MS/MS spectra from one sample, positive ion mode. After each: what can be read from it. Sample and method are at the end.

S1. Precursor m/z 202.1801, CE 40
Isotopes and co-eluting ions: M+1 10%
big peaks, >30%: 62.060 [C2H8NO+],102.091 [C5H12NO+],202.180 [precursor]
mid-size peaks, 5-30%: 85.065 [C5H9O+],123.117 [C9H15+ (C2H9NO2 lost)]
small peaks, <5%: 57.070,81.070 [C6H9+],83.085 [C6H11+],84.081 [C5H10N+ tetrahydropyridinium (piperidine type)],88.076 [C4H10NO+],146.117 [C7H16NO2+ (C4H8 lost)],184.170
Interpretation: [M+H]+ of 4-Hydroxy-1-(2-hydroxyethyl)-2,2,6,6-tetramethylpiperidine (C11H23NO2); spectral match. CC1(C)CC(O)CC(C)(C)N1CCO. Retention 352 s.

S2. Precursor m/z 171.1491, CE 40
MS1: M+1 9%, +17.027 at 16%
big peaks, >30%: 58.065 [C3H8N+],171.149 [precursor]
mid-size peaks, 5-30%: 55.055 [C4H7+],72.044 [C3H6NO+ (C6H13N lost)],82.065 [C5H8N+ (C4H11NO lost)],89.071 [C3H9N2O+ (C6H10 lost)],96.081 [C6H10N+ (C3H9NO lost)],113.107 [C6H13N2+ (C3H6O lost)],153.139 [C9H17N2+ (H2O lost)],154.123 [C9H16NO+ (NH3 lost)]
small peaks, <5%: 72.081,79.054,81.057,83.085,100.076,112.896,114.091 [C6H12NO+ (C3H7N lost)],122.097
Interpretation: The ion is C9H19N2O+. Retention 352 s.

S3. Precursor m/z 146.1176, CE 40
big peaks, >30%: 72.081 [C4H10N+ (C3H6O2 lost)]
mid-size peaks, 5-30%: 58.065 [C3H8N+ (C4H8O2 lost)],75.092,112.112,129.138
small peaks, <5%: 84.081 [C5H10N+ (C2H6O2 lost)],87.044 [C4H7O2+ (C3H9N lost)]
Interpretation: The ion is C7H16NO2+. Class: Carboxylic acids and derivatives. Retention 389 s.

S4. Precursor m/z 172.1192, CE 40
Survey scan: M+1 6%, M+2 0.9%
big peaks, >30%: 59.061 [C2H7N2+]
mid-size peaks, 5-30%: 114.066 [C4H8N3O+ (C2H6N2 lost)]
Interpretation: The ion is C6H14N5O+. Retention 389 s.

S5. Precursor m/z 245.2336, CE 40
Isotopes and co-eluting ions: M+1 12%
big peaks, >30%: 100.076 [C5H10NO+ (piece *CCCNC(C)=O)],112.112 [C7H14N+],129.139 [C7H17N2+ (piece *CCCCNCCCN)]
mid-size peaks, 5-30%: 58.065 [C3H8N+],72.081,84.081 [C5H10N+],171.149 [C9H19N2O+ (piece *CCCCNCCCNC(C)=O)]
small peaks, <5%: 72.044 [C3H6NO+],102.968,112.896,245.233 [precursor]
Interpretation: [M+H]+ of N1-acetylspermine (C12H28N4O); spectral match. CC(=O)NCCCNCCCCNCCCN. Compound class: Carboxylic acids and derivatives. Retention 391 s.

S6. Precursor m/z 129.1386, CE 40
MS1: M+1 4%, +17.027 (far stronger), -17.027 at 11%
big peaks, >30%: 112.112 [C7H14N+ (NH3 lost)],129.139 [precursor]
mid-size peaks, 5-30%: 58.065 [C3H8N+ (C4H9N lost)],72.081 [C4H10N+ (C3H7N lost)],83.060,84.081 [C5H10N+ (C2H7N lost)],88.076
small peaks, <5%: 88.126,97.008
Interpretation: The ion is C7H17N2+. Class: Organonitrogen compounds. Retention 391 s.

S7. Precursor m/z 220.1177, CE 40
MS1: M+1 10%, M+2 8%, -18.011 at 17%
big peaks, >30%: 90.055 [C3H8NO2+]
mid-size peaks, 5-30%: 78.963,85.064 [C5H9O+],98.023 [C4H4NO2+],103.075,116.034 [C4H6NO3+],117.916,142.086 [C7H12NO2+ (C2H6O3 lost)],184.096 [C9H14NO3+ (2 H2O lost)],206.138
Interpretation: Formula C9H17NO5, ion [M+H]+. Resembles pantothenic acid (CC(C)(CO)C(O)C(=O)NCCC(=O)O) but not peak for peak; possibly an isomer. Belongs to Organic oxygen compounds / Organooxygen compounds. Retention 430 s.

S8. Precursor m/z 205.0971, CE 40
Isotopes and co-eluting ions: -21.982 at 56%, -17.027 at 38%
big peaks, >30%: 146.060 [C9H8NO+ (C2H5NO lost)]
mid-size peaks, 5-30%: 133.946,144.081 [C10H10N+ (CH3NO2 lost)],159.092 [C10H11N2+ (CH2O2 lost)],188.070 [C11H10NO2+ (NH3 lost)]
Interpretation: Likely formula C11H12N2O2 ([M+H]+, ion C11H13N2O2+). Class: Indoles and derivatives. Retention 433 s.

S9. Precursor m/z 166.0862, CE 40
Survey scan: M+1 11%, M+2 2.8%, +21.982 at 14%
big peaks, >30%: 120.081 [C8H10N+ phenylalanine immonium]
small peaks, <5%: 87.044,103.054,107.049,124.087,131.049,143.037,166.086 [precursor]
Interpretation: Phenylalanine, NC(Cc1ccccc1)C(=O)O; C9H11NO2, [M+H]+. No standard was run. Class: Carboxylic acids and derivatives. Retention 436 s.
Chance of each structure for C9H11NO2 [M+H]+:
- Phenylalanine, NC(Cc1ccccc1)C(=O)O (0.94)
- none of these (0.06)

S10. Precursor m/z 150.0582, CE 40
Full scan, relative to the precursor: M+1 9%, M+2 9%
big peaks, >30%: 56.050 [C3H6N+ (C2H6O2S lost)],61.011 [C2H5S+ (C3H7NO2 lost)],104.053 [C4H10NS+ (CH2O2 lost)],133.032 [C5H9O2S+ (NH3 lost)]
mid-size peaks, 5-30%: 74.060 [C3H8NO+ (C2H4OS lost)],87.026 [C4H7S+ (CH5NO2 lost)],102.055 [C4H8NO2+ (CH4S lost)]
Interpretation: Level 2: Methionine | C5H11NO2S | [M+H]+ | CSCCC(N)C(=O)O. Belongs to Carboxylic acids and derivatives. Retention 437 s.

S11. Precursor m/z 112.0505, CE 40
big peaks, >30%: 112.050 [precursor]
mid-size peaks, 5-30%: 70.065,95.024 [C4H3N2O+ (NH3 lost)]
small peaks, <5%: 95.060
Interpretation: Likely formula C4H5N3O ([M+H]+, ion C4H6N3O+). Retention 440 s.
Chance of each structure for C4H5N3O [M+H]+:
- Cytosine, N=c1ccnc(O)[nH]1 (0.30)
- none of these (0.70)

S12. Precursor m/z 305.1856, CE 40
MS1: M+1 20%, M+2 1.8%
big peaks, >30%: 58.065 [C3H8N+],84.081 [C5H10N+],123.117 [C9H15+],149.023 [C8H5O3+]
mid-size peaks, 5-30%: 81.070 [C6H9+],232.097 [C13H14NO3+ (C4H11N lost)],305.186 [precursor]
small peaks, <5%: 57.070,67.054,95.085,112.896,114.893,140.143,148.039,160.901,166.050,288.159
Interpretation: Likely formula C17H24N2O3 ([M+H]+, ion C17H25N2O3+). Retention 467 s.
Chance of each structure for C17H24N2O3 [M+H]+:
- CC1(C)CC(NC(=O)c2ccccc2C(=O)O)CC(C)(C)N1 (0.07)
- CC1(C)CC(NC(=O)c2ccc3c(c2)OCO3)CC(C)(C)N1 (0.04)
- none of these (0.89)

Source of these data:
Species: Homo sapiens
Acquired on: Thermo Q Exactive Plus Orbitrap
Clinical group: glioblastoma
Material: peripheral blood myeloid cells
Sample metadata: treatment: PBMC; chromatography: HILIC; Water''s Xbridge amide (100 x 3mm, 3.5 um)
Title: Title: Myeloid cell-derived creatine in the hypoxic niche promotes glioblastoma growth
